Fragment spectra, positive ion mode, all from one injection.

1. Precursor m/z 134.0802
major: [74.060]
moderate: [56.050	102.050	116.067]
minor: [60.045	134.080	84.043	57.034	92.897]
No confident match or formula. RT = 3.6 min

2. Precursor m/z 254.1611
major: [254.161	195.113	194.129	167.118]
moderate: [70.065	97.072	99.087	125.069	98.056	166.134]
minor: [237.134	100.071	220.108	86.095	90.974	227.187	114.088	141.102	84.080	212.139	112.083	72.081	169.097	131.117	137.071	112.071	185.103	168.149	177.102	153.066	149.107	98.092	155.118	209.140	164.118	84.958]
Ion C11H20N5O2+, likely [M+H]+ of C11H19N5O2; structure open. Likely class: Carboxylic acids and derivatives. (p = 0.94). RT = 2.9 min.
Chance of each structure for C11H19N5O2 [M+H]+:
  Verpacamide A, NC(N)=NCCCC1NC(=O)C2CCCN2C1=O (34%)
  not listed (66%)
Peak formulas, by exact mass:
  254.161 C11H20N5O2+ precursor
  237.134 C11H17N4O2+
  195.113 C10H15N2O2+
  194.129 C10H16N3O+
  167.118 C9H15N2O+
  166.134 C9H16N3+
  86.095 C5H12N+
  70.065 C4H8N+

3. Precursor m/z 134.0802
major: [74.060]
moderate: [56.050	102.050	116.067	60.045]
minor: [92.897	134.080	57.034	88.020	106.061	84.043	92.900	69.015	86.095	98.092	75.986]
No confident match or formula. RT = 3.7 min

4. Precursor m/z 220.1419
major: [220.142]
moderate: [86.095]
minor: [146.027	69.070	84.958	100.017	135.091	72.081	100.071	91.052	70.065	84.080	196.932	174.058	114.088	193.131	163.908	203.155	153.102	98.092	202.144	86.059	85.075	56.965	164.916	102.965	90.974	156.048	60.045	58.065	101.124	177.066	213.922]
Composition C10H19N3NaO+; not identified further. This ion alone may not settle the call. (p = 0.90). RT = 2.3 min.
Peak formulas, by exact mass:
  220.142 C10H19N3NaO+ precursor
  193.131 C9H18N2NaO+
  153.102 C8H13N2O+
  135.091 C8H11N2+
  86.095 C5H12N+
  84.080 C5H10N+
  72.081 C4H10N+
  70.065 C4H8N+
  69.070 C5H9+

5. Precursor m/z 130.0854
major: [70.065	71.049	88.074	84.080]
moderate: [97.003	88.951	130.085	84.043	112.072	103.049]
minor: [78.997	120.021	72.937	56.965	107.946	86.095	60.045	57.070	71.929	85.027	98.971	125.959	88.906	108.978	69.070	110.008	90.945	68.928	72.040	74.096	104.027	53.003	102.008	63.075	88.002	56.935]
Composition C6H12NO2+; not identified further. (p = 0.91). RT = 3.4 min.
Chance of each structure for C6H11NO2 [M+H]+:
  4-Acetamidobutanal, CC(=O)NCCCC=O (10%)
  1-(2-hydroxypyrrolidin-1-yl)ethanone, CC(=O)N1CCCC1O (6%)
  (2,4-dimethyl-5H-1,3-oxazol-4-yl)methanol, CC1=NC(C)(CO)CO1 (5%)
  not listed (79%)
Peak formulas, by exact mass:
  130.085 C6H12NO2+ precursor
  84.080 C5H10N+
  84.043 C4H6NO+
  71.049 C4H7O+
  70.065 C4H8N+

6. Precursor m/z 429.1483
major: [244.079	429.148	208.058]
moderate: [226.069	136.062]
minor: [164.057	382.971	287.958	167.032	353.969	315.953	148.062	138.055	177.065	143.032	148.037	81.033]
Ion C16H26N2NaO10+, likely [M+Na]+ of C16H26N2O10; structure open. Likely class: Organooxygen compounds. (p = 0.95). RT = 2.8 min.
Chance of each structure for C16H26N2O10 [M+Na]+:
  CC(=O)NC1C(OC2C(CO)OC3OC(C)=NC3C2O)OC(CO)C(O)C1O (25%)
  CC(=O)NC1C(OC2C3COC(O3)C(NC(C)=O)C2O)OC(CO)C(O)C1O (4%)
  not listed (71%)
Peak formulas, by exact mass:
  429.148 C16H26N2NaO10+ precursor
  244.079 C8H15NNaO6+
  226.069 C8H13NNaO5+
  208.058 C8H11NNaO4+
  136.062 C7H8N2O+•

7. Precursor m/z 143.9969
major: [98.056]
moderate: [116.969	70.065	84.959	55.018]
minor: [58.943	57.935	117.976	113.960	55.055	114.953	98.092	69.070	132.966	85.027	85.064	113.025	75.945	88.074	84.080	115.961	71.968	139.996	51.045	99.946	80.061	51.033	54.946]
No annotation. RT = 3.0 min

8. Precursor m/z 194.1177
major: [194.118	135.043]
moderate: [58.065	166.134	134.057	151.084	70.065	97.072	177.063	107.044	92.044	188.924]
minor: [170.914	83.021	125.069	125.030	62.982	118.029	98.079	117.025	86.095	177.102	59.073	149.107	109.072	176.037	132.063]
Ion C11H16NO2+, likely [M+H]+ of C11H15NO2; structure open. (p = 0.94). RT = 2.7 min.
Peak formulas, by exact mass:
  194.118 C11H16NO2+ precursor
  135.043 C8H7O2+
  70.065 C4H8N+
  58.065 C3H8N+

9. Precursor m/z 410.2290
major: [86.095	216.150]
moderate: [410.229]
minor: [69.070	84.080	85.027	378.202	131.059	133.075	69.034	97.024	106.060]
Not annotated. RT = 3.1 min

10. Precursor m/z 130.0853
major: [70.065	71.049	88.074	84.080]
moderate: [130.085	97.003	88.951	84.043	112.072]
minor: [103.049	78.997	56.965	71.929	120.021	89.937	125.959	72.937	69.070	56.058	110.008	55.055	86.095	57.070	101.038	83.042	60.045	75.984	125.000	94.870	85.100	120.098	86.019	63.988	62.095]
Composition C6H12NO2+; not identified further. (p = 0.91). RT = 3.9 min.
Chance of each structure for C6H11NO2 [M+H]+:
  4-Acetamidobutanal, CC(=O)NCCCC=O (10%)
  1-(2-hydroxypyrrolidin-1-yl)ethanone, CC(=O)N1CCCC1O (6%)
  (2,4-dimethyl-5H-1,3-oxazol-4-yl)methanol, CC1=NC(C)(CO)CO1 (5%)
  not listed (79%)
Peak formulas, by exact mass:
  130.085 C6H12NO2+ precursor
  84.080 C5H10N+
  84.043 C4H6NO+
  71.049 C4H7O+
  70.065 C4H8N+

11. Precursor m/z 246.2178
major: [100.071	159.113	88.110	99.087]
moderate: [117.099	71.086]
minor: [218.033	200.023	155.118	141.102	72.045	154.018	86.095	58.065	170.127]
No annotation. RT = 2.5 min

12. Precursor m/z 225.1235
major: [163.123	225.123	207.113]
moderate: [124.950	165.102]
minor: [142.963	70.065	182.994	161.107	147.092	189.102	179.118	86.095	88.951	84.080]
Ion C11H17N2O3+, likely [M+H]+ of C11H16N2O3; structure open. (p = 0.94). RT = 3.4 min.
Peak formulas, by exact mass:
  225.123 C11H17N2O3+ precursor
  207.113 C11H15N2O2+
  165.102 C9H13N2O+
  163.123 C10H15N2+

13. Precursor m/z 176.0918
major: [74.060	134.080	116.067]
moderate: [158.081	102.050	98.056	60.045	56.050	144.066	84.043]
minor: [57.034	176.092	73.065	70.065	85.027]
Ion C7H14NO4+, likely [M+H]+ of C7H13NO4; structure open. Likely class: Carboxylic acids and derivatives. (p = 0.99). RT = 3.6 min.
Peak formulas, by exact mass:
  176.092 C7H14NO4+ precursor
  158.081 C7H12NO3+
  144.066 C6H10NO3+
  134.080 C5H12NO3+
  84.043 C4H6NO+
  74.060 C3H8NO+
  60.045 C2H6NO+
  56.050 C3H6N+

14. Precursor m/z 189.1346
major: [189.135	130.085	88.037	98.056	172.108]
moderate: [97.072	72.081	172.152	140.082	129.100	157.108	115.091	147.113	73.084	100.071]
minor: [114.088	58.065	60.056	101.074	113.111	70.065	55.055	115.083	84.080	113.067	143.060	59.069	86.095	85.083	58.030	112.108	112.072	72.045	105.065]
Ion C7H17N4O2+, likely [M+H]+ of C7H16N4O2; structure open. (p = 0.98). RT = 3.5 min.
Chance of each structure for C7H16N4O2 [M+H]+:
  N=C(N)NCCCCNC(=O)CO (in silico) (11%)
  Homoarginine, N=C(N)NCCCCC(N)C(=O)O (4%)
  not listed (85%)
Peak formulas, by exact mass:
  189.135 C7H17N4O2+ precursor
  172.108 C7H14N3O2+
  157.108 C6H13N4O+
  147.113 C6H15N2O2+
  140.082 C6H10N3O+
  130.085 C6H12NO2+
  72.081 C4H10N+
  58.065 C3H8N+

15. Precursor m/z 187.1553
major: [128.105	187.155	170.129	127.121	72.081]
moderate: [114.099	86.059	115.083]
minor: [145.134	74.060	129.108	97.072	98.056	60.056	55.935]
Ion C8H19N4O+, likely [M+H]+ of C8H18N4O; structure open. Likely class: Carboxylic acids and derivatives. (p = 0.99). RT = 2.5 min.
Chance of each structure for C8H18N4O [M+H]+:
  C3:0 Agmatine, CCC(=O)NCCCCNC(=N)N (38%)
  CC(=O)CNCCCCNC(=N)N (12%)
  CCC(=O)NC(=N)NCCCCN (in silico) (4%)
  not listed (46%)
Peak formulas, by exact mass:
  187.155 C8H19N4O+ precursor
  170.129 C8H16N3O+
  145.134 C7H17N2O+
  86.059 C4H8NO+
  72.081 C4H10N+

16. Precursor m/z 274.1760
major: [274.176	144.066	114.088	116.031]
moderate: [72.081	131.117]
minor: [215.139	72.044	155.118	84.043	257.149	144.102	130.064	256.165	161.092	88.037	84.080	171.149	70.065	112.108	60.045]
Ion C12H24N3O4+, likely [M+H]+ of C12H23N3O4; structure open. Likely class: Carboxylic acids and derivatives. (p = 0.95). RT = 2.5 min.
Peak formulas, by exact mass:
  274.176 C12H24N3O4+ precursor
  215.139 C10H19N2O3+
  155.118 C8H15N2O+
  144.066 C6H10NO3+
  131.117 C6H15N2O+
  84.043 C4H6NO+
  72.081 C4H10N+
  72.044 C3H6NO+

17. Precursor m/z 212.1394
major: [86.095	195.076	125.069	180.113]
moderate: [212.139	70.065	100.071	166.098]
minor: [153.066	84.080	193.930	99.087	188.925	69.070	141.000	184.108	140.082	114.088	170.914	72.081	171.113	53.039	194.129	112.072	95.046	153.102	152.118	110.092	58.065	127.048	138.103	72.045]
Composition C10H18N3O2+; not identified further. This ion alone may not settle the call. (p = 0.96). RT = 2.5 min.
Peak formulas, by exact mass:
  212.139 C10H18N3O2+ precursor
  180.113 C9H14N3O+
  166.098 C8H12N3O+
  153.066 C7H9N2O2+
  86.095 C5H12N+
  84.080 C5H10N+
  70.065 C4H8N+

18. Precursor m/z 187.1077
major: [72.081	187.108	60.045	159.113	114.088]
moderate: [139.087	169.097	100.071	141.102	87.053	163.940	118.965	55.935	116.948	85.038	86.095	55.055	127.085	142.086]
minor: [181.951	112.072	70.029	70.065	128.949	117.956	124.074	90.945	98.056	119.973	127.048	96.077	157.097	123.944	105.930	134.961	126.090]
Composition C8H15N2O3+; not identified further. (p = 1.00). RT = 2.3 min.
Chance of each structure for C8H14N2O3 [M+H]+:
  3-(hydroxymethyl)-6-propan-2-ylpiperazine-2,5-dione, CC(C)C1NC(=O)C(CO)NC1=O (33%)
  not listed (67%)
Peak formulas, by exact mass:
  187.108 C8H15N2O3+ precursor
  169.097 C8H13N2O2+
  159.113 C7H15N2O2+
  142.086 C7H12NO2+
  141.102 C7H13N2O+
  139.087 C7H11N2O+
  86.095 C5H12N+
  85.038 C3H5N2O+
  72.081 C4H10N+
  60.045 C2H6NO+
  55.055 C4H7+

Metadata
Species: Caenorhabditis elegans
MS platform: Q Exactive HF
Preparation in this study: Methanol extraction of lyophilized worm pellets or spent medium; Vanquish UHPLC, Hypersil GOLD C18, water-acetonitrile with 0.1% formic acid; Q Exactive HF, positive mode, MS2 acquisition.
Genotype: cest-33 mutant
Method: positive ion mode
Material: spent medium (exo-metabolome)
Study: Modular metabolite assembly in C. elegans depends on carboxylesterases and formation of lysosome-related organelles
